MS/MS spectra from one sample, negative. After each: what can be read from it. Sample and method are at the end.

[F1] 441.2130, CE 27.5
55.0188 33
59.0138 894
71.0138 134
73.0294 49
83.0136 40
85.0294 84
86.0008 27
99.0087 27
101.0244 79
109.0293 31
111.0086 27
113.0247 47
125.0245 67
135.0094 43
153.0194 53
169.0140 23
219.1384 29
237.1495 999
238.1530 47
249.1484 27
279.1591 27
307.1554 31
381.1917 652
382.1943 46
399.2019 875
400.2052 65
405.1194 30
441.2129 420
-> The ion is C22H33O9-.
Peak formulas, by exact mass: 59.0138: C2H3O2-; 71.0138: C3H3O2-; 73.0294: C3H5O2-; 83.0136: C4H3O2-; 85.0294: C4H5O2-; 101.0244: C4H5O3-; 113.0247: C5H5O3-; 125.0245: C6H5O3-; 153.0194: C7H5O4-; 237.1495: C14H21O3-; 381.1917: C20H29O7- (loss of C2H4O2); 399.2019: C20H31O8- (loss of C2H2O); 441.2129: C22H33O9- (precursor)

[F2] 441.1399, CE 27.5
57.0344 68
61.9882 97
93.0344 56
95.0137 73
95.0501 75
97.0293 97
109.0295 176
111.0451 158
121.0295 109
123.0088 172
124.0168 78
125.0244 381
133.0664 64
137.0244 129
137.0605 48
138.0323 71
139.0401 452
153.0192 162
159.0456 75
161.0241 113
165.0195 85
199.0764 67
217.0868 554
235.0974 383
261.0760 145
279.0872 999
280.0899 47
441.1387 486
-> C20H25O11-; most likely C20H26O11 as [M-H]-. No structure assigned.
Peak formulas, by exact mass: 57.0344: C3H5O-; 93.0344: C6H5O-; 95.0137: C5H3O2-; 95.0501: C6H7O-; 97.0293: C5H5O2-; 109.0295: C6H5O2-; 111.0451: C6H7O2-; 121.0295: C7H5O2-; 125.0244: C6H5O3-; 133.0664: C9H9O-; 137.0244: C7H5O3-; 137.0605: C8H9O2-; 139.0401: C7H7O3-; 153.0192: C7H5O4-; 159.0456: C10H7O2-; 161.0241: C9H5O3-; 165.0195: C8H5O4-; 199.0764: C13H11O2-; 217.0868: C13H13O3-; 235.0974: C13H15O4-; 279.0872: C14H15O6-; 441.1387: C20H25O11- (precursor)

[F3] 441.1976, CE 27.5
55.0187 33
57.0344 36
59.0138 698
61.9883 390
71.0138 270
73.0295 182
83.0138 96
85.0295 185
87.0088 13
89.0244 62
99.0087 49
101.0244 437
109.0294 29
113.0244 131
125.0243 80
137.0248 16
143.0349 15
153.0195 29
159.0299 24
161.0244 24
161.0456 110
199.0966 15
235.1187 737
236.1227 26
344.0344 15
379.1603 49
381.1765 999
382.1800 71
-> The ion is C18H33O12-.
Peak formulas, by exact mass: 59.0138: C2H3O2-; 71.0138: C3H3O2-; 73.0295: C3H5O2-; 83.0138: C4H3O2-; 85.0295: C4H5O2-; 89.0244: C3H5O3-; 99.0087: C4H3O3-; 101.0244: C4H5O3-; 113.0244: C5H5O3-; 125.0243: C6H5O3-; 161.0456: C6H9O5-; 235.1187: C10H19O6-; 379.1603: C16H27O10- (loss of C2H6O2); 381.1765: C16H29O10- (loss of C2H4O2)

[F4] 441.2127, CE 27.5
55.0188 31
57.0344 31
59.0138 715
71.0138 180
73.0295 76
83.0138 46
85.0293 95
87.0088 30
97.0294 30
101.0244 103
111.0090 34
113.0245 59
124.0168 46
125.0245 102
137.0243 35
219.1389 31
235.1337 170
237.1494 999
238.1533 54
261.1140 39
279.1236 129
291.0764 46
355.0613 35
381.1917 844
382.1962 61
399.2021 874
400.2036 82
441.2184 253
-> The ion is C22H33O9-.
Peak formulas, by exact mass: 59.0138: C2H3O2-; 71.0138: C3H3O2-; 73.0295: C3H5O2-; 83.0138: C4H3O2-; 85.0293: C4H5O2-; 101.0244: C4H5O3-; 113.0245: C5H5O3-; 125.0245: C6H5O3-; 235.1337: C14H19O3-; 237.1494: C14H21O3-; 279.1236: C15H19O5-; 381.1917: C20H29O7- (loss of C2H4O2); 399.2021: C20H31O8- (loss of C2H2O); 441.2184: C22H33O9- (precursor)

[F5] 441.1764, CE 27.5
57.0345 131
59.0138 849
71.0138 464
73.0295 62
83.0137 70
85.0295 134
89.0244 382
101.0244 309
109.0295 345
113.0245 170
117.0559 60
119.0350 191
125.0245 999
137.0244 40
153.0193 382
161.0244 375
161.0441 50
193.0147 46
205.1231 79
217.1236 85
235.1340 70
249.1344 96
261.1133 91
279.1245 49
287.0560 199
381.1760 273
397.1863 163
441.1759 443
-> Level 3: C21H30O10 | [M-H]- | CC(C=CC1(O)C(C)=CC(=O)CC1(C)COC1OC(CO)C(O)C(O)C1O)=CC(=O)O or isomer.
Peak formulas, by exact mass: 57.0345: C3H5O-; 59.0138: C2H3O2-; 71.0138: C3H3O2-; 73.0295: C3H5O2-; 83.0137: C4H3O2-; 85.0295: C4H5O2-; 89.0244: C3H5O3-; 101.0244: C4H5O3-; 109.0295: C6H5O2-; 113.0245: C5H5O3-; 119.0350: C4H7O4-; 125.0245: C6H5O3-; 205.1231: C13H17O2-; 217.1236: C14H17O2-; 235.1340: C14H19O3-; 261.1133: C15H17O4-; 397.1863: C20H29O8- (loss of CO2); 441.1759: C21H29O10- (precursor)

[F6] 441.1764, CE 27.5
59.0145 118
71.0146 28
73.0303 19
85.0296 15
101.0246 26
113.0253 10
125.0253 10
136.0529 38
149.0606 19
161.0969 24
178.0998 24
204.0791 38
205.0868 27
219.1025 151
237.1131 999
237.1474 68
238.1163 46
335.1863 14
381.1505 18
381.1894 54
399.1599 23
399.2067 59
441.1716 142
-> C21H29O10-; most likely C21H30O10 as [M-H]-. No structure assigned.
Peak formulas, by exact mass: 59.0145: C2H3O2-; 219.1025: C13H15O3-; 237.1131: C13H17O4-

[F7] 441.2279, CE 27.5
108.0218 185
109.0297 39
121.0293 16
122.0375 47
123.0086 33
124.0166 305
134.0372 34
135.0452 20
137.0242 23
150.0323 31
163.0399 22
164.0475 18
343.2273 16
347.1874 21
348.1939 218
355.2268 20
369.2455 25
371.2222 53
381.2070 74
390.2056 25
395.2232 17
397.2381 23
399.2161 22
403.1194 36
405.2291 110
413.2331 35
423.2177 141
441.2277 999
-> The ion is C26H33O6-.
Peak formulas, by exact mass: 108.0218: C6H4O2-•; 109.0297: C6H5O2-; 121.0293: C7H5O2-; 122.0375: C7H6O2-•; 124.0166: C6H4O3-•; 134.0372: C8H6O2-•; 135.0452: C8H7O2-; 137.0242: C7H5O3-; 150.0323: C8H6O3-•; 163.0399: C9H7O3-; 343.2273: C22H31O3- (loss of C4H2O3); 347.1874: C20H27O5- (loss of C6H6O); 348.1939: C20H28O5-•; 371.2222: C23H31O4- (loss of C3H2O2); 381.2070: C24H29O4- (loss of C2H4O2); 395.2232: C25H31O4- (loss of CH2O2); 397.2381: C25H33O4- (loss of CO2); 413.2331: C25H33O5- (loss of CO); 423.2177: C26H31O5- (loss of H2O); 441.2277: C26H33O6- (precursor)

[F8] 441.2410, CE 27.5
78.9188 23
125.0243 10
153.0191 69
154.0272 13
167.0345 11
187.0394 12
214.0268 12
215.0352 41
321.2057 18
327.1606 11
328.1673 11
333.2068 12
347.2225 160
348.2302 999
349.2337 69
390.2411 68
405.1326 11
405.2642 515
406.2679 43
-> C24H38ClO5-; most likely C24H38O5 as [M+Cl]-. No structure assigned.
Peak formulas, by exact mass: 153.0191: C7H5O4-; 347.2225: C21H31O4- (loss of C3H7ClO); 348.2302: C21H32O4-•; 405.2642: C24H37O5- (loss of HCl)

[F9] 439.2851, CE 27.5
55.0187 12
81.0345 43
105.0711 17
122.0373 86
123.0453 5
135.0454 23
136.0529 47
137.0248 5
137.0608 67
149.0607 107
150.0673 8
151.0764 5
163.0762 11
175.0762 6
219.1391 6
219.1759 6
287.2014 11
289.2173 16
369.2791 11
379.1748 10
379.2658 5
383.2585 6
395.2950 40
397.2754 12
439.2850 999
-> C28H39O4-; most likely C28H40O4 as [M-H]-. No structure assigned. Class: Phenols.
Structure candidates for C28H40O4 [M-H]-, most likely first: 0.14 COc1cc(O)cc(CCCCCC=CCCCCCCCc2cc(O)c(C)c(O)c2)c1; 0.04 Cc1c(O)cc(CCCCCC=CCCCCCCCc2cc(O)c(C)c(O)c2)cc1O; 0.82 other
Peak formulas, by exact mass: 55.0187: C3H3O-; 81.0345: C5H5O-; 105.0711: C8H9-; 122.0373: C7H6O2-•; 123.0453: C7H7O2-; 135.0454: C8H7O2-; 136.0529: C8H8O2-•; 137.0248: C7H5O3-; 137.0608: C8H9O2-; 149.0607: C9H9O2-; 151.0764: C9H11O2-; 163.0762: C10H11O2-; 175.0762: C11H11O2-; 219.1391: C14H19O2-; 219.1759: C15H23O-; 287.2014: C19H27O2-; 289.2173: C19H29O2-; 369.2791: C25H37O2- (loss of C3H2O2); 383.2585: C25H35O3- (loss of C3H4O); 395.2950: C27H39O2- (loss of CO2); 397.2754: C26H37O3- (loss of C2H2O); 439.2850: C28H39O4- (precursor)

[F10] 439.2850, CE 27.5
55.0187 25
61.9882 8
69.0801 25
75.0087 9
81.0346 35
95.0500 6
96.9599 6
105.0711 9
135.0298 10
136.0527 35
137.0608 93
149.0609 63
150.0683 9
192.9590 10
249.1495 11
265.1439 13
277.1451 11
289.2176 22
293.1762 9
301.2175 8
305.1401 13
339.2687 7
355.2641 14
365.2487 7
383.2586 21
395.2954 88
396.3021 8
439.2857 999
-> The ion is C28H39O4-.
Peak formulas, by exact mass: 55.0187: C3H3O-; 75.0087: C2H3O3-; 81.0346: C5H5O-; 95.0500: C6H7O-; 105.0711: C8H9-; 136.0527: C8H8O2-•; 137.0608: C8H9O2-; 149.0609: C9H9O2-; 249.1495: C15H21O3-; 265.1439: C15H21O4-; 277.1451: C16H21O4-; 289.2176: C19H29O2-; 293.1762: C17H25O4-; 301.2175: C20H29O2-; 339.2687: C24H35O-; 355.2641: C24H35O2- (loss of C4H4O2); 365.2487: C25H33O2- (loss of C3H6O2); 383.2586: C25H35O3- (loss of C3H4O); 395.2954: C27H39O2- (loss of CO2); 439.2857: C28H39O4- (precursor)

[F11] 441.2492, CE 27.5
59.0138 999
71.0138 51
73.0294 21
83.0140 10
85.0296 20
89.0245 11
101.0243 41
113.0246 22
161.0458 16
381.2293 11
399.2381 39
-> C23H37O8-; most likely C23H38O8 as [M-H]-. No structure assigned.
Peak formulas, by exact mass: 59.0138: C2H3O2-; 71.0138: C3H3O2-; 101.0243: C4H5O3-

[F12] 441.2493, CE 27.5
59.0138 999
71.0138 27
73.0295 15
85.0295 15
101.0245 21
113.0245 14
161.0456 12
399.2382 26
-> C23H37O8-; most likely C23H38O8 as [M-H]-. No structure assigned.
Peak formulas, by exact mass: 59.0138: C2H3O2-

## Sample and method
Study organism: Ardisia japonica
Instrument: Q Exactive
Dataset: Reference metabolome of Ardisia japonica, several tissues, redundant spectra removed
